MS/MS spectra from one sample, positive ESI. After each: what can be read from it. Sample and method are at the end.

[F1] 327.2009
89.060:66[C4H9O2+ from *CCOCCO] 107.069:7[C4H11O3+ from *OCCOCCO] 117.093:6 133.086:86[C6H13O3+ from *CCOCCOCCO] 133.127:10 151.098:5 155.100:6 163.973:5 168.102:5 177.112:28[C8H17O4+ from *CCOCCOCCOCCO] 178.112:7 179.115:5 195.124:9[C8H19O5+ from *OCCOCCOCCOCCO] 206.211:6 221.138:10[C10H21O5+ from *CCOCCOCCOCCOCCO] 239.146:10 262.150:5 265.163:7[C12H25O6+ from *CCOCCOCCOCCOCCOCCO] 267.266:6 269.941:5 275.117:5 283.177:11[C12H27O7+ loss of C2H4O] 283.241:6 285.269:5 303.303:6 309.221:6 325.161:6 327.201:100[precursor]
heptaethylene glycol, OCCOCCOCCOCCOCCOCCOCCO; C14H30O8, [M+H]+. No standard was run. Likely class: Organooxygen compounds. (p = 0.91). Observed at 2.4 min.
Candidates for C14H30O8 [M+H]+, with the chance of each: 91% heptaethylene glycol, OCCOCCOCCOCCOCCOCCOCCO; 9% something else

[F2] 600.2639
187.080:4 199.078:5 219.102:6[C13H15O3+] 231.098:4 233.116:4[C14H17O3+] 240.199:4 249.112:100[C14H17O4+] 250.115:15 251.124:4 265.102:7 267.122:40[C14H19O5+] 267.167:5 268.128:10
Tentative: Lyoniresinol 9'-glucoside (C28H38O13, [M+NH4]+), c1(OC)cc2c(c(OC)c1O)C(c1cc(OC)c(O)c(OC)c1)C(COC1OC(CO)C(O)C(O)C1O)C(CO)C2, or a close isomer. The isomer COc1cc(C2c3cc(OC)c(OC4OC(CO)C(O)C(O)C4O)c(OC)c3CC(CO)C2CO)cc(OC)c1O fits about as well. Class: Lignan glycosides. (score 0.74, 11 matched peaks). Observed at 2.8 min.

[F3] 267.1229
129.051:15 131.080:9 144.047:11 155.066:16 161.081:11[C7H13O4+] 167.068:11 169.083:11 176.050:9 176.074:9 187.074:39[C12H11O2+ loss of C2H8O3] 188.922:10 189.086:9 191.109:9 192.076:10 193.120:9 201.055:12[C12H9O3+ loss of C2H10O2] 203.075:11 216.072:10 219.101:15[C13H15O3+ loss of CH4O2] 221.119:20[C13H17O3+ loss of CH2O2] 223.856:9 249.113:100[C14H17O4+ loss of H2O] 249.159:20 249.977:10 250.168:12 251.116:10 251.181:11 252.858:9
Ion formula C14H19O5+; adduct and structure open. (p = 0.97). Observed at 2.8 min.

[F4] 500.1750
133.103:7 155.069:4[C8H11O3+] 181.050:100[C9H9O4+] 182.051:5 182.091:5 191.142:6[C13H19O+] 199.062:14 209.154:8[C13H21O2+] 325.092:10[C15H17O8+] 326.091:4 343.101:32[C15H19O9+] 344.110:7 371.204:4
Likely formula C22H26O12 ([M+NH4]+, ion C22H30NO12+). Likely class: Tannins. (p = 0.94). Observed at 3.0 min.
Candidates for C22H26O12 [M+NH4]+, with the chance of each: 23% 4-Hydroxy-2-methoxyphenol 1-O-(6-O-syringoyl)glucoside, COc1cc(O)ccc1OC1OC(COC(=O)c2cc(OC)c(O)c(OC)c2)C(O)C(O)C1O; 12% COc1cc(OC2OC(COC(=O)c3cc(OC)c(O)c(OC)c3)C(O)C(O)C2O)ccc1O; 65% something else

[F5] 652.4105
89.059:8[C4H9O2+] 90.066:7 131.069:12[C6H11O3+] 133.088:51 134.091:9 139.177:8 175.093:7 177.109:13 178.112:8 219.122:8[C10H19O5+] 221.140:9 265.167:7 283.177:6 312.235:6[C21H30NO+] 327.208:7[C25H27+] 353.220:7 369.690:9 377.204:7 489.170:7 563.183:6 573.343:7[C26H53O13+ loss of C2H9NO2] 586.749:7 616.273:6 635.385:46[C28H59O15+ loss of NH3] 636.383:7[C27H58NO15+ loss of CH4] 641.417:9 645.623:7 652.411:100[precursor]
Ion formula C28H62NO15+; adduct and structure open. (p = 0.94). Observed at 3.1 min.

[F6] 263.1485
97.102:24[C7H13+] 98.103:6 107.086:7[C8H11+] 125.096:43[C8H13O+] 126.103:6 143.106:8[C8H15O2+] 152.920:6 165.829:6 166.080:6 166.136:6 171.102:20[C9H15O3+ loss of C3H8O3] 173.108:9 189.072:6 189.112:58[C9H17O4+ loss of C3H6O2] 190.114:12 209.151:6 216.154:7 226.762:7 227.127:100[C12H19O4+ loss of 2 H2O] 227.163:6 228.131:9 228.165:5 229.144:6 242.992:5 245.138:95[C12H21O5+ loss of H2O] 245.169:5 246.142:38 247.044:5
Likely formula C12H22O6 ([M+H]+, ion C12H23O6+). Likely class: Hydroxy acids and derivatives. (p = 0.96). Observed at 3.1 min.

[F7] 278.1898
81.072:4 87.047:5 91.055:5[C7H7+] 105.072:10 106.080:4 115.054:4[C9H7+] 117.070:10[C9H9+] 143.090:4 149.152:4 155.090:7 178.075:7 180.086:5 191.085:17[C15H11+ loss of C5H13N] 192.089:7 193.095:4 202.074:6 203.084:8 205.071:4 205.100:4[C16H13+ loss of C4H11N] 218.111:6 218.146:4 233.131:45[C18H17+ loss of C2H7N] 234.138:5 246.831:5 261.175:4 271.341:5 275.704:4 278.190:100[precursor]
Ion formula C20H24N+; adduct and structure open. (p = 0.99). Observed at 4.1 min.

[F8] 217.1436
81.068:3 91.875:2 93.071:3[C7H9+] 97.101:14[C7H13+] 107.022:4 107.087:12[C8H11+] 109.104:3 111.080:2[C7H11O+] 114.124:3 124.909:2 125.097:29[C8H13O+ loss of C3H8O3] 126.101:2 131.101:3 135.081:9[C9H11O+ loss of C2H10O3] 136.086:3 153.093:6 170.176:3 171.098:8 171.139:18[C10H19O2+ loss of CH2O2] 172.116:3 183.100:3[C10H15O3+ loss of CH6O] 189.111:9[C9H17O4+ loss of C2H4] 190.115:2 194.990:2 199.133:14[C11H19O3+ loss of H2O] 200.136:3 201.147:5 217.143:100[precursor]
Ion formula C11H21O4+; adduct and structure open. (p = 1.00). Observed at 4.4 min.

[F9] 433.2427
97.107:6 97.133:5 107.051:5 109.101:10[C8H13+] 118.048:6 119.072:6 125.096:19[C8H13O+] 135.075:6 143.111:5 157.072:5 171.104:26 189.112:19[C9H17O4+] 190.116:8 215.016:6 227.126:100[C12H19O4+] 227.218:5 228.130:7 229.109:4 229.862:5 245.138:31[C12H21O5+] 246.146:14 261.137:5 397.223:21[C21H33O7+ loss of 2 H2O] 397.277:5 398.230:8 415.234:64[C21H35O8+ loss of H2O] 416.237:24 417.242:8
Best ion formula, uncertain: C21H37O9+. Observed at 4.5 min.

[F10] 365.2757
89.056:3 121.104:4 126.052:21[C4H9NNaO2+] 149.135:4 150.093:5 150.137:3 153.101:5[C8H13N2O+] 164.095:3 183.104:5 183.182:5 211.784:4 227.091:4 240.232:23[C15H30NO+] 241.071:4 241.234:3 251.122:4 262.214:17 263.218:8 266.036:5 267.163:3 291.243:4 294.055:3 302.356:3 307.270:42[C17H36N2NaO+ loss of C2H2O2] 308.273:10 358.285:5 363.224:4 365.275:100[precursor]
[M+Na]+ of C19H38N2O3: Lauramidopropyl betaine, CCCCCCCCCCCC(=O)NCCC[N+](C)(C)CC(=O)[O-], or an isomer much like it. (p = 1.00). Observed at 4.7 min.
Candidates for C19H38N2O3 [M+Na]+, with the chance of each: 100% Lauramidopropyl betaine, CCCCCCCCCCCC(=O)NCCC[N+](C)(C)CC(=O)[O-]; 0% something else

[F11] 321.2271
75.045:4[C3H7O2+] 95.087:5[C7H11+] 101.060:4[C5H9O2+] 131.071:14[C6H11O3+] 137.131:5[C10H17+] 155.143:31[C10H19O+] 156.146:4 229.179:100[C13H25O3+ loss of C3H8O3] 230.183:14 303.217:92[C16H31O5+ loss of H2O] 304.218:15 305.220:6
Likely formula C16H32O6 ([M+H]+, ion C16H33O6+). Likely class: Glycerolipids. (p = 0.96). Observed at 5.0 min.
Candidates for C16H32O6 [M+H]+, with the chance of each: 51% [3-(2,3-dihydroxypropoxy)-2-hydroxypropyl] decanoate, CCCCCCCCCC(=O)OCC(O)COCC(O)CO; 6% [2-(2,3-dihydroxypropoxy)-3-hydroxypropyl] decanoate, CCCCCCCCCC(=O)OCC(CO)OCC(O)CO; 43% something else

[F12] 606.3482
171.104:24 171.972:16[CH2NO9+] 187.128:15 187.156:16 189.111:22[C9H17O4+] 210.795:15 213.111:26[C11H17O4+] 225.838:17 227.128:43[C12H19O4+] 245.138:16[C12H21O5+] 383.207:56[C20H31O7+] 384.215:27 397.223:16[C21H33O7+] 401.216:100[C20H33O8+] 402.219:38 415.232:73[C21H35O8+] 483.086:15 535.284:23 553.303:61[C29H45O10+ loss of 2 H2O + NH3] 554.312:19[C25H48NO12+ loss of C4H4] 571.310:87[C29H47O11+ loss of H2O + NH3] 572.310:37[C28H46NO11+ loss of CH6O] 573.325:24 573.791:16 589.322:31[C29H49O12+ loss of NH3] 590.320:18[C28H48NO12+ loss of CH4] 603.316:18 606.354:28[precursor]
Ion formula C29H52NO12+; adduct and structure open. Likely class: Glycerolipids. (p = 0.98). Observed at 5.2 min.

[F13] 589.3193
121.065:20[C8H9O+] 139.081:32 143.104:22 157.085:37[C8H13O3+] 171.099:45 175.096:20[C8H15O4+] 189.114:41 207.140:26 213.108:46 214.113:23 227.129:87[C12H19O4+] 283.161:19 289.133:20 311.221:20[C18H31O4+] 312.867:24 366.201:23 379.210:46[C21H31O6+] 383.214:69 400.208:25 401.216:100[C20H33O8+] 415.234:54[C21H35O8+] 415.289:19 530.736:22 537.306:20 553.296:68[C29H45O10+ loss of 2 H2O] 554.304:68 557.067:19 571.314:38[C29H47O11+ loss of H2O]
Ion formula C29H49O12+; adduct and structure open. Another ion of the same compound would help confirm this. (p = 0.91). Observed at 5.2 min.

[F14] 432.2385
91.055:12[C7H7+] 94.862:6 107.088:14 111.046:7 119.086:100[C9H11+] 120.087:18 129.059:10 130.063:6 135.036:7 135.081:42[C9H11O+] 136.081:6 147.066:7[C6H11O4+] 157.105:7 165.118:6 171.118:6 181.100:7[C14H13+] 184.122:8 203.106:6[C13H15O2+] 261.227:6 281.136:10[C15H21O5+] 282.144:7 284.169:8 319.844:9 359.284:8 415.212:59[C24H31O6+ loss of NH3] 415.297:6 416.214:19 417.212:6
Ion formula C24H34NO6+; adduct and structure open. (p = 0.93). Observed at 5.4 min.

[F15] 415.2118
97.135:7 104.065:6 114.088:7 117.067:6 119.086:100[C9H11+] 120.089:5 123.039:5 129.060:5 130.057:8 135.082:37 136.862:9 139.043:5 145.097:6 147.069:5 159.120:7 160.064:5 171.074:5 268.262:6 278.156:5 281.136:16[C15H21O5+] 288.914:7 289.099:8 298.160:7 351.224:7 368.750:7 378.162:6 413.306:7 415.211:12[precursor]
Ion formula C24H31O6+; adduct and structure open. (p = 0.92). Observed at 5.4 min.

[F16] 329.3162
135.080:5[C9H11O+] 139.081:4 155.131:5 161.137:5 193.162:5 265.745:4 268.263:100[C17H34NO+ loss of C2H7NO] 268.307:5 269.267:20 270.271:6 276.190:4 316.334:4 327.217:4 329.316:49[precursor]
Likely formula C19H40N2O2 ([M+H]+, ion C19H41N2O2+). (p = 0.92). Observed at 5.5 min.
Candidates for C19H40N2O2 [M+H]+, with the chance of each: 29% N,N-dimethyl-3-(tetradecanoylamino)propan-1-amine oxide, CCCCCCCCCCCCCC(=O)NCCC[N+](C)(C)[O-]; 71% something else

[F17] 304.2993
81.070:4[C6H9+] 83.085:3[C6H11+] 90.976:2 91.054:20[C7H7+] 91.073:3 93.066:3 111.116:2[C8H15+] 113.063:4 127.143:3 169.016:2 195.173:2 199.959:3 207.146:2 212.237:14[C14H30N+ loss of C7H8] 213.243:2 244.914:3 249.217:2 263.329:1 276.864:2 284.303:2 287.145:2 293.950:3 304.300:100[precursor]
Ion formula C21H38N+; adduct and structure open. Likely class: Benzene and substituted derivatives. (p = 0.96). Observed at 5.9 min.

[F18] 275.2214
95.088:36 109.102:22[C8H13+] 110.102:15 147.176:13 169.870:5 180.197:19 183.175:75[C12H23O+ loss of C3H8O3] 213.160:15 217.190:11 228.983:16 248.844:8 253.111:21 257.209:100[C15H29O3+ loss of H2O] 258.225:26 261.140:10
[M+H]+ of MG 12:0, C15H30O4. (p = 0.95). Observed at 6.0 min.

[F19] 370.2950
85.105:5 89.060:12 106.082:5 121.065:24[C8H9O+] 123.114:7 125.101:7 127.147:6[C9H19+] 130.935:6 133.086:13 139.078:8 151.150:8 158.106:7 165.090:26[C10H13O2+] 168.035:8 185.983:6 188.103:6 195.070:7 223.146:5 227.128:100[C12H19O4+] 228.130:16 228.178:9 245.138:6 246.897:7 247.097:6 326.207:7 351.220:6 353.269:19[C21H37O4+ loss of NH3] 354.277:9
Ion formula C21H40NO4+; adduct and structure open. (p = 0.97). Observed at 6.7 min.

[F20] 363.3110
85.100:12[C6H13+] 89.061:29 90.067:7 99.116:9[C7H15+] 99.868:8 100.122:6 107.038:7 107.070:8[C4H11O3+] 111.119:17 113.133:12[C8H17+] 133.086:49 134.087:6 151.097:6[C6H15O4+] 169.196:26[C12H25+] 177.111:23 178.117:6 195.056:6 195.122:68[C8H19O5+] 196.122:15 210.138:6 213.220:13[C14H29O+] 241.215:6 257.247:9[C16H33O2+] 275.272:7 301.284:8 336.072:8 361.371:5 363.310:100[precursor]
Ion formula C20H43O5+; adduct and structure open. Likely class: Organooxygen compounds. (p = 1.00). Observed at 6.9 min.

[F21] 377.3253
85.102:9[C6H13+] 89.060:74 90.063:9 97.107:7 99.117:10[C7H15+] 107.074:7 117.089:7[C6H13O2+] 120.069:6 127.148:11[C9H19+] 133.086:48 135.085:6 135.120:7 139.116:6 142.166:6 151.097:9[C6H15O4+] 177.111:38 179.006:7 183.209:10[C13H27+] 184.214:7 194.812:6 195.123:59[C8H19O5+] 196.122:18 196.142:6 227.239:6 254.295:7 255.233:22 271.265:6[C17H35O2+] 377.324:100[precursor]
Likely formula C21H44O5 ([M+H]+, ion C21H45O5+). Likely class: Organooxygen compounds. (p = 0.94). Observed at 7.3 min.
Candidates for C21H44O5 [M+H]+, with the chance of each: 48% 2-[2-[2-(2-tridecoxyethoxy)ethoxy]ethoxy]ethanol, CCCCCCCCCCCCCOCCOCCOCCOCCO; 52% something else

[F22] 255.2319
83.088:11 85.101:14[C6H13+] 93.071:23 95.086:20[C7H11+] 97.064:12[C6H9O+] 97.100:19[C7H13+] 115.075:19[C6H11O2+] 121.100:26[C9H13+] 123.119:16 125.097:23[C8H13O+] 129.089:17 135.120:19 141.135:13 141.168:12 143.110:22 149.131:27 157.128:18 163.149:30 167.142:23[C11H19O+ loss of C5H12O] 185.153:16[C11H21O2+ loss of C5H10] 191.013:12 195.212:16[C14H27+ loss of C2H4O2] 213.181:19 219.210:24[C16H27+ loss of 2 H2O] 220.211:12 237.221:100[C16H29O+ loss of H2O] 238.226:14 255.236:34
Ion formula C16H31O2+; adduct and structure open. (p = 1.00). Observed at 7.4 min.

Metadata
Species: Homo sapiens
MS platform: maXis
Study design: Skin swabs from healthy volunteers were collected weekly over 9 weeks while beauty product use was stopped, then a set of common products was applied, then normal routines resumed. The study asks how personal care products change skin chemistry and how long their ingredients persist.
Treatment: common beauty products applied
Time: week 5.5
Material: skin swab, Arm
Method: C18 positive ESI, maXis Q-TOF
Clinical group: healthy
Study: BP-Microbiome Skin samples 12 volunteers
